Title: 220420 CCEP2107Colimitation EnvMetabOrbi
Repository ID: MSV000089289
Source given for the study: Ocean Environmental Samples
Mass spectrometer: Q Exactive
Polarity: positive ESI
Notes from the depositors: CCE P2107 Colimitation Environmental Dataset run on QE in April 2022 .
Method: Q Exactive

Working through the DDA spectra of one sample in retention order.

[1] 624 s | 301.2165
241.1954 | 9999 C18H25+ loss of C2H4O2; 283.2059 | 7406 C20H27O+ loss of H2O; 109.1014 | 6894 C8H13+ loss of C12H16O2; 107.0857 | 5844 C8H11+ loss of C12H18O2; 151.1120 | 5268 C10H15O+ loss of C10H14O; 301.2165 | 4245 C20H29O2+ (precursor); 133.1013 | 4113 C10H13+ loss of C10H16O2; 259.2060 | 3606 C18H27O+ loss of C2H2O; 171.1171 | 1826 C13H15+ loss of C7H14O2; 199.1484 | 1714 C15H19+ loss of C5H10O2; 185.1328 | 1672 C14H17+ loss of C6H12O2; 241.1595 | 1662 C17H21O+ loss of C3H8O; 157.1014 | 1645 C12H13+ loss of C8H16O2; 119.0857 | 1346 C9H11+ loss of C11H18O2; 269.1541 | 1295; 173.1328 | 1268 C13H17+ loss of C7H12O2; 105.0699 | 1155 C8H9+ loss of C12H20O2; 145.1015 | 1104 C11H13+ loss of C9H16O2; 93.0700 | 1083 C7H9+; 135.1170 | 1072 C10H15+ loss of C10H14O2; 159.1172 | 1061 C12H15+ loss of C8H14O2; 240.1875 | 1017 C18H24+•; 215.1800 | 980 C16H23+ loss of C4H6O2; 95.0857 | 924 C7H11+; 121.1013 | 903 C9H13+ loss of C11H16O2; 197.1326 | 852 C15H17+ loss of C5H12O2; 265.1950 | 849 C20H25+ loss of 2 H2O; 147.1168 | 829 C11H15+ loss of C9H14O2; 223.1487 | 826 C17H19+ loss of C3H10O2; 149.0963 | 798 C10H13O+ loss of C10H16O; 189.0912 | 735 C12H13O2+ loss of C8H16; 225.1643 | 728 C17H21+ loss of C3H8O2; 227.1436 | 718 C16H19O+ loss of C4H10O; 143.0858 | 699 C11H11+ loss of C9H18O2; 81.0703 | 649 C6H9+; 131.0856 | 621 C10H11+ loss of C10H18O2
Composition C20H29O2+; not identified further.

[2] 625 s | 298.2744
95.0856 | 9999 C7H11+; 81.0701 | 8998 C6H9+; 263.2373 | 8217 C18H31O+ loss of H2O + NH3; 245.2267 | 6523 C18H29+ loss of 2 H2O + NH3; 109.1014 | 6225 C8H13+ loss of C10H23NO2; 280.2636 | 6015 C18H34NO+ loss of H2O; 83.0858 | 4978 C6H11+; 97.1014 | 4973 C7H13+; 298.2740 | 3630 C18H36NO2+ (precursor); 155.1432 | 3462 C10H19O+ loss of C8H17NO; 123.1168 | 2910 C9H15+ loss of C9H21NO2; 133.1013 | 2622 C10H13+ loss of C8H23NO2; 121.1015 | 2365 C9H13+ loss of C9H23NO2; 161.1327 | 2314 C12H17+ loss of C6H19NO2; 147.1171 | 2280 C11H15+ loss of C7H21NO2; 135.1171 | 2237 C10H15+ loss of C8H21NO2; 137.1327 | 2151 C10H17+ loss of C8H19NO2; 85.1015 | 2095 C6H13+; 111.1171 | 2044 C8H15+ loss of C10H21NO2; 281.2472 | 2040 C18H33O2+ loss of NH3; 119.0855 | 2018 C9H11+ loss of C9H25NO2; 163.1483 | 1891 C12H19+ loss of C6H17NO2; 149.1329 | 1822 C11H17+ loss of C7H19NO2; 107.0858 | 1618 C8H11+ loss of C10H25NO2; 93.0700 | 1593 C7H9+; 175.1479 | 1496; 189.1640 | 1404; 123.0444 | 1200; 253.2529 | 1091 C17H33O+ loss of CH3NO; 280.2355 | 1091; 113.0598 | 1038 C6H9O2+ loss of C12H27N; 137.0962 | 1022 C9H13O+ loss of C9H23NO; 151.1485 | 1007 C11H19+ loss of C7H17NO2; 111.0805 | 1005 C7H11O+ loss of C11H25NO; 235.2419 | 959 C17H31+ loss of CH5NO2; 179.1435 | 957
Composition C18H36NO2+; not identified further. Likely class: Fatty Acyls.

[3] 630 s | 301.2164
241.1954 | 9999 C18H25+ loss of C2H4O2; 269.1540 | 5141; 301.2164 | 4858 C20H29O2+ (precursor); 283.2059 | 4646 C20H27O+ loss of H2O; 259.2061 | 4558 C18H27O+ loss of C2H2O; 151.1120 | 3654 C10H15O+ loss of C10H14O; 107.0856 | 3349 C8H11+ loss of C12H18O2; 109.1013 | 3205 C8H13+ loss of C12H16O2; 199.1483 | 2888 C15H19+ loss of C5H10O2; 171.1171 | 2778 C13H15+ loss of C7H14O2; 241.1593 | 2213 C17H21O+ loss of C3H8O; 223.1485 | 2175 C17H19+ loss of C3H10O2; 133.1013 | 2140 C10H13+ loss of C10H16O2; 185.1327 | 1949 C14H17+ loss of C6H12O2; 227.1437 | 1885 C16H19O+ loss of C4H10O; 157.1017 | 1725 C12H13+ loss of C8H16O2; 173.1326 | 1412 C13H17+ loss of C7H12O2; 119.0855 | 1399 C9H11+ loss of C11H18O2; 251.1432 | 1355; 95.0857 | 1296 C7H11+; 215.1439 | 1146 C15H19O+ loss of C5H10O; 183.1169 | 1078 C14H15+ loss of C6H14O2; 209.1330 | 1061; 208.1248 | 1060; 143.0857 | 1057 C11H11+ loss of C9H18O2; 159.1170 | 1033 C12H15+ loss of C8H14O2; 93.0701 | 1023 C7H9+; 121.1013 | 960 C9H13+ loss of C11H16O2; 195.1171 | 949; 135.0806 | 926 C9H11O+ loss of C11H18O; 145.1014 | 885 C11H13+ loss of C9H16O2; 213.1635 | 873 C16H21+ loss of C4H8O2; 135.1171 | 866 C10H15+ loss of C10H14O2; 197.1329 | 856 C15H17+ loss of C5H12O2; 149.0964 | 849 C10H13O+ loss of C10H16O; 81.0701 | 828 C6H9+
Composition C20H29O2+; not identified further.

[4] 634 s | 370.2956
227.1281 | 9999 C12H19O4+ loss of C9H21N; 121.0649 | 7651 C8H9O+; 165.0913 | 5610 C10H13O2+; 89.0599 | 2890; 85.1014 | 2602 C6H13+; 335.2947 | 1892; 133.0861 | 1839; 95.0856 | 1760 C7H11+; 81.0702 | 1659 C6H9+; 93.0700 | 1266 C7H9+; 109.1014 | 1138 C8H13+; 352.3220 | 934; 139.0755 | 696 C8H11O2+; 107.0856 | 646 C8H11+; 123.1169 | 597 C9H15+; 121.1011 | 581 C9H13+; 147.0808 | 511 C10H11O+; 83.0858 | 473 C6H11+; 317.2841 | 425; 91.0543 | 419 C7H7+; 173.1327 | 399; 209.1170 | 385; 95.0496 | 362; 135.1166 | 353; 119.0859 | 350; 133.1010 | 333; 163.1487 | 326; 147.1170 | 318; 131.0858 | 309; 161.1323 | 290; 325.3301 | 287; 145.1012 | 287; 105.0700 | 281; 97.1012 | 280; 151.1120 | 274; 159.1171 | 265
Likely formula C21H36O4 ([M+NH4]+, ion C21H40NO4+).

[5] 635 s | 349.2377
149.0963 | 9999 C10H13O+; 257.1903 | 7431 C18H25O+ loss of C3H8O3; 331.2275 | 6401 C21H31O3+ loss of H2O; 239.1798 | 5781 C18H23+ loss of C3H10O4; 107.0856 | 5165 C8H11+; 299.2009 | 4382 C20H27O2+ loss of CH6O2; 121.1013 | 4304 C9H13+; 181.1225 | 4289 C11H17O2+ loss of C10H16O2; 161.1328 | 3623 C12H17+ loss of C9H16O4; 203.1433 | 3237 C14H19O+ loss of C7H14O3; 281.1904 | 2986 C20H25O+ loss of CH8O3; 199.1330 | 2512 C11H19O3+ loss of C10H14O; 133.1013 | 2385 C10H13+; 313.2167 | 2361 C21H29O2+ loss of 2 H2O; 349.2363 | 1892 C21H33O4+ (precursor); 139.1119 | 1852 C9H15O+; 109.0650 | 1647 C7H9O+; 253.1954 | 1610 C19H25+ loss of C2H8O4; 119.0856 | 1503 C9H11+; 197.1328 | 1481; 185.1327 | 1340 C14H17+ loss of C7H16O4; 159.1171 | 1291 C12H15+ loss of C9H18O4; 215.1436 | 1277 C15H19O+ loss of C6H14O3; 141.0911 | 1250 C8H13O2+; 145.1013 | 1180 C11H13+; 81.0701 | 1142 C6H9+; 271.2060 | 1141 C19H27O+ loss of C2H6O3; 95.0857 | 1124 C7H11+; 171.1169 | 1059 C13H15+ loss of C8H18O4; 93.0700 | 1025 C7H9+; 151.1120 | 995 C10H15O+ loss of C11H18O3; 175.1117 | 962 C12H15O+ loss of C9H18O3; 289.2166 | 911 C19H29O2+ loss of C2H4O2; 215.1792 | 878 C16H23+ loss of C5H10O4; 109.1015 | 862 C8H13+; 147.1171 | 843 C11H15+
Composition C21H33O4+; not identified further.

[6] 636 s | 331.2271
299.2009 | 9999 C20H27O2+ loss of CH4O; 331.2269 | 9804 C21H31O3+ (precursor); 271.2055 | 4433 C19H27O+ loss of C2H4O2; 107.0856 | 3593 C8H11+; 95.0856 | 3425 C7H11+; 121.1015 | 2932 C9H13+; 123.1170 | 2795 C9H15+; 281.1902 | 2751 C20H25O+ loss of CH6O2; 257.1903 | 2688 C18H25O+ loss of C3H6O2; 133.1012 | 2663 C10H13+ loss of C11H18O3; 105.0700 | 2646 C8H9+; 145.1016 | 2551 C11H13+ loss of C10H18O3; 81.0703 | 2497 C6H9+; 147.1169 | 2462 C11H15+ loss of C10H16O3; 239.1437 | 2323; 109.1013 | 2199 C8H13+; 299.1645 | 2147; 253.1949 | 2064 C19H25+ loss of C2H6O3; 119.0858 | 2031 C9H11+; 93.0700 | 2005 C7H9+; 197.1327 | 1999 C15H17+ loss of C6H14O3; 239.1796 | 1994; 173.1330 | 1980 C13H17+ loss of C8H14O3; 157.1018 | 1959 C12H13+ loss of C9H18O3; 149.0967 | 1955 C10H13O+ loss of C11H18O2; 159.1174 | 1854 C12H15+ loss of C9H16O3; 131.0858 | 1842 C10H11+; 203.1433 | 1788 C14H19O+ loss of C7H12O2; 123.0804 | 1784; 183.1169 | 1763 C14H15+ loss of C7H16O3; 135.0808 | 1754 C9H11O+ loss of C12H20O2; 171.1167 | 1720 C13H15+ loss of C8H16O3; 313.2159 | 1719 C21H29O2+ loss of H2O; 151.0758 | 1716; 161.0968 | 1650 C11H13O+ loss of C10H18O2; 185.1322 | 1636 C14H17+ loss of C7H14O3
Level 3: related to the [M+H]+ ion of 3,8,12,16-tetramethyl-7,18-dioxatricyclo[13.3.0.06,8]octadeca-2,11,15-trien-17-one, CC1=CCCC2(C)OC2CCC(C)=CC2OC(=O)C(C)=C2CC1, with +CH2 (+14.0157 Da). 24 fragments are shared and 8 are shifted. So [M+H]+ of C21H30O3. The scaffold is a hypothesis. Co-elutes with 5, which gives this ion as a fragment: possibly formed in the source.

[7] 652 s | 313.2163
313.2164 | 9999 C21H29O2+ (precursor); 271.2057 | 2541 C19H27O+ loss of C2H2O; 201.1276 | 1066 C14H17O+ loss of C7H12O; 243.1381 | 1042 C16H19O2+ loss of C5H10; 83.0859 | 599 C6H11+; 107.0856 | 428 C8H11+; 270.1969 | 406; 163.1117 | 356 C11H15O+ loss of C10H14O; 295.2057 | 356 C21H27O+ loss of H2O; 145.1013 | 343 C11H13+ loss of C10H16O2; 201.0917 | 337 C13H13O2+ loss of C8H16; 215.1426 | 276 C15H19O+ loss of C6H10O; 257.1536 | 252 C17H21O2+ loss of C4H8; 135.1171 | 244 C10H15+ loss of C11H14O2; 253.1952 | 241 C19H25+ loss of C2H4O2; 271.1717 | 238; 183.1168 | 227 C14H15+ loss of C7H14O2; 121.1011 | 204 C9H13+ loss of C12H16O2; 231.1380 | 203 C15H19O2+ loss of C6H10; 135.0805 | 200 C9H11O+ loss of C12H18O; 149.0959 | 195 C10H13O+ loss of C11H16O; 281.1900 | 192 C20H25O+ loss of CH4O; 255.1754 | 191 C18H23O+ loss of C3H6O; 177.0915 | 174 C11H13O2+ loss of C10H16; 159.1167 | 171 C12H15+ loss of C9H14O2; 211.1489 | 163 C16H19+ loss of C5H10O2; 171.1178 | 162 C13H15+ loss of C8H14O2; 133.1013 | 151 C10H13+ loss of C11H16O2; 269.1894 | 142 C19H25O+ loss of C2H4O; 225.1279 | 132 C16H17O+ loss of C5H12O; 199.1117 | 130 C14H15O+ loss of C7H14O; 93.0700 | 128 C7H9+; 239.1795 | 127 C18H23+ loss of C3H6O2; 159.0806 | 119 C11H11O+ loss of C10H18O; 253.1586 | 118 C18H21O+ loss of C3H8O; 173.0964 | 113 C12H13O+ loss of C9H16O
Composition C21H29O2+; not identified further.

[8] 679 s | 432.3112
414.3008 | 9999 C26H40NO3+ loss of H2O; 432.3114 | 7802 C26H42NO4+ (precursor); 396.2894 | 3210 C26H38NO2+ loss of 2 H2O; 109.1013 | 2092 C8H13+; 119.0856 | 1595 C9H11+; 121.1013 | 1572 C9H13+; 151.1123 | 1534 C10H15O+; 147.0805 | 1404 C10H11O+; 107.0856 | 1283 C8H11+; 98.0966 | 1114 C6H12N+; 93.0702 | 1042 C7H9+; 133.1013 | 1023 C10H13+; 192.1386 | 1006 C12H18NO+; 135.1171 | 981 C10H15+; 179.1433 | 980 C12H19O+; 95.0492 | 929 C6H7O+; 95.0858 | 910 C7H11+; 187.1479 | 882 C14H19+; 149.0963 | 878 C10H13O+; 149.1329 | 856 C11H17+; 81.0700 | 849 C6H9+; 99.0803 | 829 C6H11O+; 159.1168 | 809 C12H15+; 205.1592 | 781 C14H21O+; 137.0961 | 772 C9H13O+; 161.0971 | 755 C11H13O+; 113.0599 | 745 C6H9O2+; 163.1112 | 713 C11H15O+; 145.1015 | 700 C11H13+; 161.1330 | 651 C12H17+; 173.1332 | 650 C13H17+; 273.2214 | 641 C19H29O+ loss of C7H13NO3; 189.1635 | 614 C14H21+; 278.1758 | 604 C16H24NO3+ loss of C10H18O; 223.1696 | 575 C14H23O2+; 213.1635 | 538 C16H21+
Composition C26H42NO4+; not identified further.

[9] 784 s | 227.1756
100.1122 | 9999 C6H14N+ loss of C6H9NO2; 227.1758 | 5146 C12H23N2O2+ (precursor); 209.1651 | 3222 C12H21N2O+ loss of H2O; 161.9696 | 404; 83.0857 | 342; 162.9722 | 209; 117.9799 | 201
Composition C12H23N2O2+; not identified further.

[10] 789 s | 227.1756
100.1122 | 9999 C6H14N+ loss of C6H9NO2; 227.1757 | 5268 C12H23N2O2+ (precursor); 209.1651 | 3142 C12H21N2O+ loss of H2O; 83.0858 | 447 C6H11+ loss of C6H12N2O2; 90.9768 | 376
Composition C12H23N2O2+; not identified further.

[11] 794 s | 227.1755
100.1122 | 9999 C6H14N+ loss of C6H9NO2; 227.1756 | 5517 C12H23N2O2+ (precursor); 209.1650 | 3310 C12H21N2O+ loss of H2O; 83.0857 | 458 C6H11+ loss of C6H12N2O2; 90.9766 | 332
Composition C12H23N2O2+; not identified further.

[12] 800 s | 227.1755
100.1122 | 9999 C6H14N+ loss of C6H9NO2; 227.1757 | 4865 C12H23N2O2+ (precursor); 209.1653 | 3195 C12H21N2O+ loss of H2O; 83.0858 | 295; 90.9768 | 227
Composition C12H23N2O2+; not identified further.

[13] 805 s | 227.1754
100.1122 | 9999 C6H14N+ loss of C6H9NO2; 227.1757 | 5297 C12H23N2O2+ (precursor); 209.1652 | 3235 C12H21N2O+ loss of H2O; 83.0857 | 353; 167.1062 | 280; 90.9768 | 222
Composition C12H23N2O2+; not identified further.

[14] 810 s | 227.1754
100.1122 | 9999 C6H14N+ loss of C6H9NO2; 227.1757 | 4660 C12H23N2O2+ (precursor); 209.1652 | 3325 C12H21N2O+ loss of H2O; 83.0857 | 504 C6H11+ loss of C6H12N2O2; 167.1062 | 339; 117.1386 | 201; 90.9768 | 200
Composition C12H23N2O2+; not identified further.

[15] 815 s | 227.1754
100.1122 | 9999 C6H14N+ loss of C6H9NO2; 227.1757 | 4714 C12H23N2O2+ (precursor); 209.1651 | 3244 C12H21N2O+ loss of H2O; 83.0857 | 435 C6H11+ loss of C6H12N2O2; 167.1067 | 326; 90.9767 | 230; 149.0963 | 209; 107.0856 | 208
Composition C12H23N2O2+; not identified further.

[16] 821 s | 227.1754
100.1122 | 9999 C6H14N+ loss of C6H9NO2; 227.1757 | 4924 C12H23N2O2+ (precursor); 209.1653 | 3405 C12H21N2O+ loss of H2O; 83.0858 | 417 C6H11+ loss of C6H12N2O2; 167.1070 | 368; 149.0965 | 282; 121.1013 | 257; 209.1175 | 211; 90.9766 | 209
Composition C12H23N2O2+; not identified further.

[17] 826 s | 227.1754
100.1122 | 9999 C6H14N+ loss of C6H9NO2; 227.1757 | 5102 C12H23N2O2+ (precursor); 209.1651 | 3308 C12H21N2O+ loss of H2O; 167.1070 | 411 C10H15O2+ loss of C2H8N2; 83.0857 | 405 C6H11+ loss of C6H12N2O2; 90.9768 | 267; 149.0965 | 244
Composition C12H23N2O2+; not identified further.

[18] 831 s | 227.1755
100.1122 | 9999 C6H14N+ loss of C6H9NO2; 227.1758 | 4689 C12H23N2O2+ (precursor); 209.1652 | 3027 C12H21N2O+ loss of H2O; 83.0858 | 485 C6H11+ loss of C6H12N2O2; 167.1070 | 458 C10H15O2+ loss of C2H8N2; 90.9767 | 273; 121.1014 | 257; 149.0964 | 225; 107.0856 | 220
Composition C12H23N2O2+; not identified further.
